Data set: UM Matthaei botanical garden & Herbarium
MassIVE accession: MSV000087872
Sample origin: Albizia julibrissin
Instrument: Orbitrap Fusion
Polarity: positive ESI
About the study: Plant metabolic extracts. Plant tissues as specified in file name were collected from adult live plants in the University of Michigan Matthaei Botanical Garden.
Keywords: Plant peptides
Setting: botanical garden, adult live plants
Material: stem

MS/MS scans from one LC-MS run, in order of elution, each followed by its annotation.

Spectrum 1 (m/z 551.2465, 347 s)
205.0834 3 C10H14NaO3+
223.0935 14 C10H16NaO4+
351.1404 9 C16H24NaO7+
367.1355 23 C16H24NaO8+
369.1512 18 C16H26NaO8+
489.2451 7 C25H38NaO8+ (CH2O3 lost)
533.2324 1 C26H38NaO10+ (H2O lost)
551.2451 100 C26H40NaO11+ (precursor)
Ion C26H40NaO11+, likely [M+Na]+ of C26H40O11; structure open.

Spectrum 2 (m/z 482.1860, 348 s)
57.0342 7 C3H5O+
73.0289 23 C3H5O2+
75.0446 15 C3H7O2+
97.0286 9 C5H5O2+
111.0440 6 C6H7O2+
115.0390 15 C5H7O3+
126.0549 41 C6H8NO2+
129.0544 11 C6H9O3+
133.0491 4 C5H9O4+
138.0546 19 C7H8NO2+
168.0652 16 C8H10NO3+
186.0757 15 C8H12NO4+
204.0862 100 C8H14NO5+
225.0754 11 C11H13O5+
350.1438 10 C14H24NO9+
482.1836 5 C19H32NO13+ (precursor)
The ion is C19H32NO13+. Class: Organooxygen compounds.

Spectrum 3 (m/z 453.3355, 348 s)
95.0857 28 C7H11+
107.0857 18 C8H11+
109.1014 19 C8H13+
119.0855 20 C9H11+
121.1011 20 C9H13+
123.1168 15 C9H15+
135.1166 29 C10H15+
137.1322 18
145.1008 14 C11H13+
147.1164 15 C11H15+
149.1324 22 C11H17+
163.1478 42 C12H19+
187.1477 20 C14H19+
189.1631 24 C14H21+
191.1792 20 C14H23+
201.1634 19 C15H21+
253.1944 15 C19H25+
273.1842 38 C18H25O2+
285.1843 16 C19H25O2+
287.2003 25 C19H27O2+
297.1843 21
299.1999 42 C20H27O2+
313.2153 22 C21H29O2+
389.3187 17 C29H41+ (CH2O2 + H2O lost)
393.2769 21
407.3306 22 C29H43O+ (CH2O2 lost)
435.3249 100 C30H43O2+ (H2O lost)
453.3358 93 C30H45O3+ (precursor)
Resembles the [M+H-H2O]+ spectrum of Maslinic acid (CC1(C)CCC2(C(=O)O)CCC3(C)C(=CCC4C5(C)CC(O)C(O)C(C)(C)C5CCC43C)C2C1, m/z 455.3520); the precursor differs by -H2. That gives C30H45O3+. The formula is firmer than the structure.

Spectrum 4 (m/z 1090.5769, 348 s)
83.0495 6 C5H7O+
85.0288 55 C4H5O2+
97.0286 30 C5H5O2+
111.0442 13 C6H7O2+
115.0389 23 C5H7O3+
127.0388 29 C6H7O3+
129.0545 17 C6H9O3+
133.0491 7 C5H9O4+
145.0493 70 C6H9O4+
147.0648 9 C6H11O4+
163.0597 35 C6H11O5+
189.1633 5 C14H21+
217.0706 7 C9H13O6+
225.0752 18 C11H13O5+
243.0857 9 C11H15O6+
259.0810 6 C11H15O7+
273.0961 9 C12H17O7+
273.1839 6 C18H25O2+
279.1067 10 C11H19O8+
295.1015 17 C11H19O9+
297.1839 7 C20H25O2+
299.1995 10 C20H27O2+
309.1168 13 C12H21O9+
313.2150 6 C21H29O2+
325.1121 33 C12H21O10+
435.3248 100 C30H43O2+
453.3354 80 C30H45O3+
471.3457 33 C30H47O4+
Ion C53H88NO22+, likely [M+NH4]+ of C53H84O22; structure open.

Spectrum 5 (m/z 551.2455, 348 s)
205.0832 2 C10H14NaO3+
207.0985 1 C10H16NaO3+
223.0936 12 C10H16NaO4+
351.1401 8 C16H24NaO7+
367.1354 21 C16H24NaO8+
369.1511 17 C16H26NaO8+
489.2455 8 C25H38NaO8+ (CH2O3 lost)
533.2324 1 C26H38NaO10+ (H2O lost)
551.2452 100 C26H40NaO11+ (precursor)
Ion C26H40NaO11+, likely [M+Na]+ of C26H40O11; structure open.

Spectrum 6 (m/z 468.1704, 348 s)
57.0342 4 C3H5O+
69.0340 5 C4H5O+
73.0289 21 C3H5O2+
84.0448 4 C4H6NO+
97.0287 20 C5H5O2+
115.0390 25 C5H7O3+
126.0548 45 C6H8NO2+
133.0493 6 C5H9O4+
138.0547 22 C7H8NO2+
168.0652 19 C8H10NO3+
186.0757 15 C8H12NO4+
204.0862 100 C8H14NO5+
211.0597 14 C10H11O5+
336.1280 15 C13H22NO9+
468.1694 6 C18H30NO13+ (precursor)
The ion is C18H30NO13+. Class: Organooxygen compounds.

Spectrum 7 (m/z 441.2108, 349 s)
55.0549 5 C4H7+
57.0342 10 C3H5O+
69.0340 25 C4H5O+
71.0497 49 C4H7O+
73.0292 5 C3H5O2+
75.0446 12 C3H7O2+
83.0496 44 C5H7O+
85.0288 100 C4H5O2+
93.0701 34 C7H9+
95.0492 4 C6H7O+
95.0855 5 C7H11+
99.0442 6 C5H7O2+
107.0855 11 C8H11+
111.0441 51 C6H7O2+
113.0600 5 C6H9O2+
119.0856 4 C9H11+
121.0646 4 C8H9O+
121.1011 54 C9H13+
127.0387 5 C6H7O3+
129.0544 50 C6H9O3+
147.0801 5 C10H11O+
149.0961 25 C10H13O+
161.0958 4 C11H13O+
167.1069 14 C10H15O2+
171.0652 6 C8H11O4+
195.0651 4 C10H11O4+
295.1532 29 C16H23O5+
441.2099 4 C22H33O9+ (precursor)
The ion is C22H33O9+.

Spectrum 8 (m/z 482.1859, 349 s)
57.0342 7 C3H5O+
73.0289 21 C3H5O2+
75.0445 13 C3H7O2+
97.0286 9 C5H5O2+
111.0439 6 C6H7O2+
113.0598 5 C6H9O2+
115.0389 17 C5H7O3+
126.0548 45 C6H8NO2+
129.0544 11 C6H9O3+
133.0495 4 C5H9O4+
138.0547 23 C7H8NO2+
144.0653 4 C6H10NO3+
168.0652 16 C8H10NO3+
186.0757 17 C8H12NO4+
204.0862 100 C8H14NO5+
225.0751 9 C11H13O5+
350.1436 9 C14H24NO9+
482.1857 5 C19H32NO13+ (precursor)
The ion is C19H32NO13+. Class: Organooxygen compounds.

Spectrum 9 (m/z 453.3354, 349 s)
95.0858 22 C7H11+
107.0855 17 C8H11+
109.1010 15 C8H13+
119.0856 16 C9H11+
121.1010 17 C9H13+
135.1167 30 C10H15+
137.1324 14
149.1322 24 C11H17+
163.1479 37 C12H19+
187.1482 20 C14H19+
189.1634 20 C14H21+
191.1791 25 C14H23+
199.1476 16 C15H19+
201.1632 23 C15H21+
203.1791 17 C15H23+
229.1950 16 C17H25+
245.1528 23
273.1844 33 C18H25O2+
287.1999 21 C19H27O2+
297.1841 19
299.2003 35 C20H27O2+
311.2003 15
313.2152 19 C21H29O2+
389.3199 17 C29H41+ (CH2O2 + H2O lost)
393.2779 16
407.3302 25 C29H43O+ (CH2O2 lost)
435.3250 87 C30H43O2+ (H2O lost)
453.3358 100 C30H45O3+ (precursor)
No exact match. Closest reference: Maslinic acid, CC1(C)CCC2(C(=O)O)CCC3(C)C(=CCC4C5(C)CC(O)C(O)C(C)(C)C5CCC43C)C2C1 ([M+H-H2O]+ 455.3520), shifted by -2.0157 (-H2). Ion formula C30H45O3+. The scaffold is a hypothesis. Co-elutes with 4, which gives this ion as a fragment: possibly formed in the source.

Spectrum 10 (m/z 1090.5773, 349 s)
83.0496 14 C5H7O+
85.0288 75 C4H5O2+
97.0286 41 C5H5O2+
111.0440 24 C6H7O2+
115.0391 27 C5H7O3+
127.0389 38 C6H7O3+
129.0546 20 C6H9O3+
133.0493 37 C5H9O4+
145.0493 98 C6H9O4+
147.0650 15 C6H11O4+
163.0597 49 C6H11O5+
189.1635 9 C14H21+
217.0703 8 C9H13O6+
225.0752 37 C11H13O5+
241.0684 10
243.0857 18 C11H15O6+
259.0811 21 C11H15O7+
261.0952 14 C11H17O7+
273.0958 10 C12H17O7+
273.1843 8 C18H25O2+
279.1069 39 C11H19O8+
295.1014 38 C11H19O9+
299.1997 12 C20H27O2+
309.1162 13 C12H21O9+
325.1121 39 C12H21O10+
435.3248 100 C30H43O2+
453.3354 94 C30H45O3+
471.3462 38 C30H47O4+
Ion C53H88NO22+, likely [M+NH4]+ of C53H84O22; structure open.

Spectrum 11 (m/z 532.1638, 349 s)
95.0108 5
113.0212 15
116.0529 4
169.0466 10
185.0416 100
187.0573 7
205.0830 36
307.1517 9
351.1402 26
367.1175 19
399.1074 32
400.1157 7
Unassigned.

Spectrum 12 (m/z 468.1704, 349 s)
69.0340 5 C4H5O+
73.0289 19 C3H5O2+
84.0448 4 C4H6NO+
97.0286 21 C5H5O2+
115.0390 22 C5H7O3+
126.0548 43 C6H8NO2+
133.0494 7 C5H9O4+
138.0547 24 C7H8NO2+
168.0651 17 C8H10NO3+
186.0758 15 C8H12NO4+
204.0862 100 C8H14NO5+
211.0596 13 C10H11O5+
336.1281 15 C13H22NO9+
468.1702 7 C18H30NO13+ (precursor)
The ion is C18H30NO13+. Class: Organooxygen compounds.

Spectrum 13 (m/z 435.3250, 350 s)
81.0701 9 C6H9+
95.0858 24 C7H11+
107.0857 8 C8H11+
109.1012 9 C8H13+
119.0856 9 C9H11+
121.1011 8 C9H13+
123.1169 10 C9H15+
135.1166 11 C10H15+
137.1323 10 C10H17+
147.1164 11 C11H15+
149.1324 13 C11H17+
151.1483 7 C11H19+
161.1318 7 C12H17+
163.1477 9 C12H19+
173.1324 6 C13H17+
175.1480 8 C13H19+
187.1471 10 C14H19+
189.1631 16 C14H21+
191.1785 5 C14H23+
201.1631 11 C15H21+
203.1789 9 C15H23+
227.1785 6 C17H23+
243.2102 8 C18H27+
245.1527 7 C16H21O2+
297.1843 15 C20H25O2+
299.1997 7 C20H27O2+
389.3206 13 C29H41+ (CH2O2 lost)
435.3248 100 C30H43O2+ (precursor)
The ion is C30H43O2+. Class: Prenol lipids.

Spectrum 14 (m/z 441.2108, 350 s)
57.0341 10 C3H5O+
69.0341 17 C4H5O+
71.0497 40 C4H7O+
73.0289 7 C3H5O2+
75.0446 13 C3H7O2+
79.0547 8 C6H7+
83.0497 33 C5H7O+
85.0288 100 C4H5O2+
87.0445 5 C4H7O2+
93.0703 30 C7H9+
95.0494 9 C6H7O+
101.0602 4 C5H9O2+
107.0858 14 C8H11+
111.0440 46 C6H7O2+
119.0860 6 C9H11+
121.1011 58 C9H13+
129.0546 51 C6H9O3+
147.0654 5 C6H11O4+
147.0801 5 C10H11O+
149.0961 29 C10H13O+
153.0537 4 C8H9O3+
161.0954 5 C11H13O+
167.1066 15 C10H15O2+
171.0652 10 C8H11O4+
295.1539 20 C16H23O5+
The ion is C22H33O9+.

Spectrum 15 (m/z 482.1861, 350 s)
57.0342 6 C3H5O+
73.0289 21 C3H5O2+
75.0445 14 C3H7O2+
97.0286 10 C5H5O2+
111.0442 6 C6H7O2+
115.0390 15 C5H7O3+
126.0548 43 C6H8NO2+
129.0545 11 C6H9O3+
133.0494 4 C5H9O4+
138.0547 23 C7H8NO2+
144.0651 4 C6H10NO3+
168.0652 18 C8H10NO3+
186.0757 17 C8H12NO4+
204.0862 100 C8H14NO5+
225.0752 11 C11H13O5+
350.1436 8 C14H24NO9+
The ion is C19H32NO13+. Class: Organooxygen compounds.

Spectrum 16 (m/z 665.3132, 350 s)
185.0420 3 C6H10NaO5+
187.0583 1 C6H12NaO5+
317.1359 1 C16H22NaO5+
319.1510 2 C16H24NaO5+
333.1298 6 C16H22NaO6+
335.1455 24 C16H24NaO6+
337.1616 11 C16H26NaO6+
353.1566 3 C16H26NaO7+
481.2035 5 C22H34NaO10+
497.1981 15 C22H34NaO11+
499.2136 14 C22H36NaO11+
501.2454 6 C26H38NaO8+
503.2606 24 C26H40NaO8+
519.2554 1 C26H40NaO9+
665.3129 100 C32H50NaO13+ (precursor)
Ion C32H50NaO13+, likely [M+Na]+ of C32H50O13; structure open.

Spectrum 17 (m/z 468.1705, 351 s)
57.0342 5 C3H5O+
69.0340 4 C4H5O+
73.0289 21 C3H5O2+
84.0448 4 C4H6NO+
97.0286 19 C5H5O2+
115.0389 23 C5H7O3+
126.0548 40 C6H8NO2+
133.0493 5 C5H9O4+
138.0546 33 C7H8NO2+
144.0652 6 C6H10NO3+
168.0651 24 C8H10NO3+
186.0757 21 C8H12NO4+
204.0861 100 C8H14NO5+
211.0596 11 C10H11O5+
336.1279 12 C13H22NO9+
468.1701 5 C18H30NO13+ (precursor)
The ion is C18H30NO13+. Class: Organooxygen compounds.

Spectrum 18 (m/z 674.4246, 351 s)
84.0448 8 C4H6NO+
126.0548 64 C6H8NO2+
138.0547 19 C7H8NO2+
168.0652 12 C8H10NO3+
186.0758 14 C8H12NO4+
187.1478 4 C14H19+
204.0862 100 C8H14NO5+
222.0968 7 C8H16NO6+
435.3251 6 C30H43O2+
Ion C38H60NO9+, likely [M+H]+ of C38H59NO9; structure open.
Ranked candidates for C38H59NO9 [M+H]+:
- 0.48 CC(=O)NC1C(OC2CCC3(C)C(CCC4(C)C3CC=C3C5CC(C)(C)C6CC5(C(=O)O6)C(O)CC34C)C2(C)C)OC(CO)C(O)C1O
- 0.52 other

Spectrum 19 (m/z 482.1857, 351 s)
57.0342 5 C3H5O+
73.0289 19 C3H5O2+
75.0446 12 C3H7O2+
97.0286 11 C5H5O2+
111.0441 6 C6H7O2+
115.0390 14 C5H7O3+
126.0549 39 C6H8NO2+
129.0545 9 C6H9O3+
133.0494 4 C5H9O4+
138.0547 18 C7H8NO2+
168.0652 16 C8H10NO3+
186.0758 15 C8H12NO4+
204.0862 100 C8H14NO5+
225.0750 11 C11H13O5+
350.1431 10 C14H24NO9+
482.1872 4 C19H32NO13+ (precursor)
The ion is C19H32NO13+. Class: Organooxygen compounds.

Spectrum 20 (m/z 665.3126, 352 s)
185.0421 3 C6H10NaO5+
187.0578 1 C6H12NaO5+
233.9353 1
317.1355 1 C16H22NaO5+
319.1510 2 C16H24NaO5+
333.1302 5 C16H22NaO6+
335.1454 22 C16H24NaO6+
337.1607 10 C16H26NaO6+
353.1563 3 C16H26NaO7+
481.2047 5
490.4697 1
497.1985 14 C22H34NaO11+
499.2148 14
501.2448 6 C26H38NaO8+
503.2602 20 C26H40NaO8+
519.2581 1
665.3127 100 C32H50NaO13+ (precursor)
Ion C32H50NaO13+, likely [M+Na]+ of C32H50O13; structure open.

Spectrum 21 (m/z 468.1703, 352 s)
57.0342 4 C3H5O+
73.0289 20 C3H5O2+
97.0286 17 C5H5O2+
115.0390 21 C5H7O3+
126.0548 39 C6H8NO2+
133.0493 6 C5H9O4+
138.0547 32 C7H8NO2+
144.0652 6 C6H10NO3+
168.0652 24 C8H10NO3+
186.0757 20 C8H12NO4+
204.0862 100 C8H14NO5+
211.0597 11 C10H11O5+
336.1282 12 C13H22NO9+
468.1716 5 C18H30NO13+ (precursor)
The ion is C18H30NO13+. Class: Organooxygen compounds.
Ranked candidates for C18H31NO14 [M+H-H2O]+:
- 0.27 CC(=O)NC1C(O)OC(COC2OCC(O)C(O)C2OC2OCC(O)C(O)C2O)C(O)C1O
- 0.03 CC(=O)NC1C(O)OC(COC2OCC(OC3OCC(O)C(O)C3O)C(O)C2O)C(O)C1O (in silico)
- 0.70 other

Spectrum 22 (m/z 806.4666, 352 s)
126.0548 37 C6H8NO2+
138.0546 11 C7H8NO2+
168.0651 13 C8H10NO3+
186.0759 12 C8H12NO4+
204.0862 100 C8H14NO5+
222.0966 10 C8H16NO6+
336.1280 28 C13H22NO9+
Ion C43H68NO13+, likely [M+H]+ of C43H67NO13; structure open.
